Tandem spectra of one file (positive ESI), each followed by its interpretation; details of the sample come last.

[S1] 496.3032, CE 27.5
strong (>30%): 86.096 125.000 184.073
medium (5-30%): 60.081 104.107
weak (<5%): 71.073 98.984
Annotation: Lipid PC 15:0 (C23H46NO8P, [M+H]+); chains and positions are not fixed.
Annotated peaks: m/z 184.073 C5H15NO4P+; m/z 125.000 C2H6O4P+; m/z 104.107 C5H14NO+; m/z 98.984 H4O4P+; m/z 86.096 C5H12N+; m/z 60.081 C3H10N+

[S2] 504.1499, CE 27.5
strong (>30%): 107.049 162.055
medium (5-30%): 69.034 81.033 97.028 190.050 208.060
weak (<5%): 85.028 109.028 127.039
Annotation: Best ion formula, uncertain: C24H26NO11+.
Annotated peaks: m/z 208.060 C10H10NO4+; m/z 190.050 C10H8NO3+; m/z 162.055 C9H8NO2+; m/z 109.028 C6H5O2+; m/z 107.049 C7H7O+; m/z 97.028 C5H5O2+; m/z 85.028 C4H5O2+; m/z 81.033 C5H5O+; m/z 69.034 C4H5O+

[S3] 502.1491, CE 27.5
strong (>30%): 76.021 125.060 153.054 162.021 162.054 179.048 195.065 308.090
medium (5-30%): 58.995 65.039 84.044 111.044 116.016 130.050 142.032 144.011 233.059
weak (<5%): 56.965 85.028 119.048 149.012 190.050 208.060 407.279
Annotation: Ion C20H28N3O10S+, likely [M+H]+ of C20H27N3O10S; structure open. Class: Carboxylic acids and derivatives.
Annotated peaks: m/z 308.090 C10H18N3O6S+; m/z 208.060 C10H10NO4+; m/z 195.065 C10H11O4+; m/z 162.054 C9H8NO2+; m/z 162.021 C5H8NO3S+; m/z 153.054 C8H9O3+; m/z 144.011 C5H6NO2S+; m/z 142.032 C6H8NOS+; m/z 130.050 C5H8NO3+; m/z 125.060 C7H9O2+; m/z 116.016 C4H6NOS+; m/z 111.044 C6H7O2+; m/z 84.044 C4H6NO+; m/z 76.021 C2H6NS+; m/z 65.039 C5H5+; m/z 58.995 C2H3S+

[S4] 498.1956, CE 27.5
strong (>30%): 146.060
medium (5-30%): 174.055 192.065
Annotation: The ion is C23H32NO11+.
Annotated peaks: m/z 192.065 C10H10NO3+; m/z 174.055 C10H8NO2+; m/z 146.060 C9H8NO+

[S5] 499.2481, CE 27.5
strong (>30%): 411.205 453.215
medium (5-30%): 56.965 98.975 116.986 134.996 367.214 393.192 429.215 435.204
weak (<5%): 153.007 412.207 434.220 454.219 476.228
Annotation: No confident match or formula.

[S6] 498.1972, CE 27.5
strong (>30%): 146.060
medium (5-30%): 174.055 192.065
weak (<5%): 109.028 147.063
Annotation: The ion is C23H32NO11+.
Annotated peaks: m/z 192.065 C10H10NO3+; m/z 174.055 C10H8NO2+; m/z 146.060 C9H8NO+; m/z 109.028 C6H5O2+

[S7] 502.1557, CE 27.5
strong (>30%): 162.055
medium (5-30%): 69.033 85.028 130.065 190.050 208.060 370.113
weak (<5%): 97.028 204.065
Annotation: The ion is C21H28NO13+. Class: Indoles and derivatives.
Annotated peaks: m/z 370.113 C16H20NO9+; m/z 208.060 C10H10NO4+; m/z 204.065 C11H10NO3+; m/z 190.050 C10H8NO3+; m/z 162.055 C9H8NO2+; m/z 130.065 C9H8N+; m/z 97.028 C5H5O2+; m/z 85.028 C4H5O2+; m/z 69.033 C4H5O+

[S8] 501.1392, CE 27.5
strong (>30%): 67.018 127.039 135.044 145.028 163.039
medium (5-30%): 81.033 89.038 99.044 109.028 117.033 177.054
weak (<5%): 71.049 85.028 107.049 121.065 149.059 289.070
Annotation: The ion is C25H25O11+.
Annotated peaks: m/z 289.070 C15H13O6+; m/z 177.054 C10H9O3+; m/z 163.039 C9H7O3+; m/z 145.028 C9H5O2+; m/z 135.044 C8H7O2+; m/z 127.039 C6H7O3+; m/z 121.065 C8H9O+; m/z 117.033 C8H5O+; m/z 109.028 C6H5O2+; m/z 99.044 C5H7O2+; m/z 89.038 C7H5+; m/z 81.033 C5H5O+; m/z 71.049 C4H7O+; m/z 67.018 C4H3O+

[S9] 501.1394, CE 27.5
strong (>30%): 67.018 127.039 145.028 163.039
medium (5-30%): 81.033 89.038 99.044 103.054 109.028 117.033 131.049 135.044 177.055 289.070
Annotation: The ion is C25H25O11+.
Annotated peaks: m/z 289.070 C15H13O6+; m/z 177.055 C10H9O3+; m/z 163.039 C9H7O3+; m/z 145.028 C9H5O2+; m/z 135.044 C8H7O2+; m/z 131.049 C9H7O+; m/z 127.039 C6H7O3+; m/z 117.033 C8H5O+; m/z 109.028 C6H5O2+; m/z 103.054 C8H7+; m/z 99.044 C5H7O2+; m/z 89.038 C7H5+; m/z 81.033 C5H5O+; m/z 67.018 C4H3O+

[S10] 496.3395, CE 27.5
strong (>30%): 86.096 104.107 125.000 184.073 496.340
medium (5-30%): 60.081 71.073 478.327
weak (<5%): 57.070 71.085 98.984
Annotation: lysophosphatidylcholine; LPC 16:0; C24H50NO7P; [M+H]+.
Annotated peaks: m/z 496.340 C24H51NO7P+ (precursor); m/z 184.073 C5H15NO4P+; m/z 125.000 C2H6O4P+; m/z 104.107 C5H14NO+; m/z 98.984 H4O4P+; m/z 86.096 C5H12N+; m/z 60.081 C3H10N+

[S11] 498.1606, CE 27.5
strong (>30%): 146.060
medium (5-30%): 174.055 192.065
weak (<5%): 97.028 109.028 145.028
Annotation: The ion is C22H28NO12+.
Annotated peaks: m/z 192.065 C10H10NO3+; m/z 174.055 C10H8NO2+; m/z 146.060 C9H8NO+

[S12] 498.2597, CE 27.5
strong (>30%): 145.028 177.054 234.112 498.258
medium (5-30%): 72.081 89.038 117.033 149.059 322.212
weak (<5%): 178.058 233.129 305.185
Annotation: [M+H]+ of C27H35N3O6: Di-feruloyl-spermidine, COc1cc(C=CC(=O)NCCCCNCCCNC(=O)C=Cc2ccc(O)c(OC)c2)ccc1O, or an isomer much like it. Class: Phenols.
Possible structures for C27H35N3O6 [M+H]+ (probability): 39% Di-feruloyl-spermidine, COc1cc(C=CC(=O)NCCCCNCCCNC(=O)C=Cc2ccc(O)c(OC)c2)ccc1O; 14% COc1cc(C=CC(=O)NCCCN(CCCCN)C(=O)C=Cc2ccc(O)c(OC)c2)ccc1O; 10% COc1cc(C=CC(=O)NCCCCN(CCCN)C(=O)C=Cc2ccc(O)c(OC)c2)ccc1O; 37% none of these
Annotated peaks: m/z 498.258 C27H36N3O6+ (precursor); m/z 322.212 C17H28N3O3+; m/z 305.185 C17H25N2O3+; m/z 234.112 C13H16NO3+; m/z 177.054 C10H9O3+; m/z 149.059 C9H9O2+; m/z 145.028 C9H5O2+; m/z 117.033 C8H5O+; m/z 89.038 C7H5+; m/z 72.081 C4H10N+

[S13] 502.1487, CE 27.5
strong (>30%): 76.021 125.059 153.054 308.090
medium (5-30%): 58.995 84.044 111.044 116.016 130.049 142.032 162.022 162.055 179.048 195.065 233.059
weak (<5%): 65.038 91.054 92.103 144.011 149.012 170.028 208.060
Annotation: Ion C20H28N3O10S+, likely [M+H]+ of C20H27N3O10S; structure open. Class: Carboxylic acids and derivatives.
Annotated peaks: m/z 308.090 C10H18N3O6S+; m/z 195.065 C10H11O4+; m/z 162.055 C9H8NO2+; m/z 162.022 C5H8NO3S+; m/z 153.054 C8H9O3+; m/z 144.011 C5H6NO2S+; m/z 142.032 C6H8NOS+; m/z 130.049 C5H8NO3+; m/z 125.059 C7H9O2+; m/z 116.016 C4H6NOS+; m/z 111.044 C6H7O2+; m/z 91.054 C7H7+; m/z 84.044 C4H6NO+; m/z 76.021 C2H6NS+; m/z 58.995 C2H3S+

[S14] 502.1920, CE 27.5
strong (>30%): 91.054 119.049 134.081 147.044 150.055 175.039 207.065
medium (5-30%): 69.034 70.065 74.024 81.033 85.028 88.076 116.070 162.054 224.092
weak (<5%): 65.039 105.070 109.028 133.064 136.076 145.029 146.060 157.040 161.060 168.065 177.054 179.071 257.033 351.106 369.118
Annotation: Best ion formula, uncertain: C22H32NO12+.
Annotated peaks: m/z 369.118 C17H21O9+; m/z 351.106 C17H19O8+; m/z 224.092 C11H14NO4+; m/z 207.065 C11H11O4+; m/z 175.039 C10H7O3+; m/z 162.054 C9H8NO2+; m/z 161.060 C10H9O2+; m/z 150.055 C8H8NO2+; m/z 147.044 C9H7O2+; m/z 119.049 C8H7O+; m/z 109.028 C6H5O2+; m/z 105.070 C8H9+; m/z 91.054 C7H7+; m/z 85.028 C4H5O2+; m/z 81.033 C5H5O+; m/z 69.034 C4H5O+; m/z 65.039 C5H5+

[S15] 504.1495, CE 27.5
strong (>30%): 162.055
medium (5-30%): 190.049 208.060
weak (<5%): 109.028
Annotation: Best ion formula, uncertain: C24H26NO11+.
Annotated peaks: m/z 208.060 C10H10NO4+; m/z 190.049 C10H8NO3+; m/z 162.055 C9H8NO2+

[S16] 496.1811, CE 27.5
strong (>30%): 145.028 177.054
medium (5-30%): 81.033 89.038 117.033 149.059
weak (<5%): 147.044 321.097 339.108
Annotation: Best ion formula, uncertain: C23H30NO11+.
Annotated peaks: m/z 339.108 C16H19O8+; m/z 321.097 C16H17O7+; m/z 177.054 C10H9O3+; m/z 149.059 C9H9O2+; m/z 145.028 C9H5O2+; m/z 117.033 C8H5O+; m/z 89.038 C7H5+; m/z 81.033 C5H5O+

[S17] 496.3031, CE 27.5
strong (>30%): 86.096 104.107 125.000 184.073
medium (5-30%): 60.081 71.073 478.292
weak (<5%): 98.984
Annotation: Lipid PC 15:0 (C23H46NO8P, [M+H]+); chains and positions are not fixed.
Annotated peaks: m/z 478.292 C23H45NO7P+ (H2O lost); m/z 184.073 C5H15NO4P+; m/z 125.000 C2H6O4P+; m/z 104.107 C5H14NO+; m/z 98.984 H4O4P+; m/z 86.096 C5H12N+; m/z 60.081 C3H10N+

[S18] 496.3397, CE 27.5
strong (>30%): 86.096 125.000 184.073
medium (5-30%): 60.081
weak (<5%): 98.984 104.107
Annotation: [M+H]+ of LPC 16:0, C24H50NO7P (rule-based lipid annotation).
Annotated peaks: m/z 184.073 C5H15NO4P+; m/z 125.000 C2H6O4P+; m/z 98.984 H4O4P+; m/z 86.096 C5H12N+; m/z 60.081 C3H10N+

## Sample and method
Study organism: Zea mays
MS platform: Q Exactive
Study: Reference metabolome of Zea mays, several tissues, redundant spectra removed
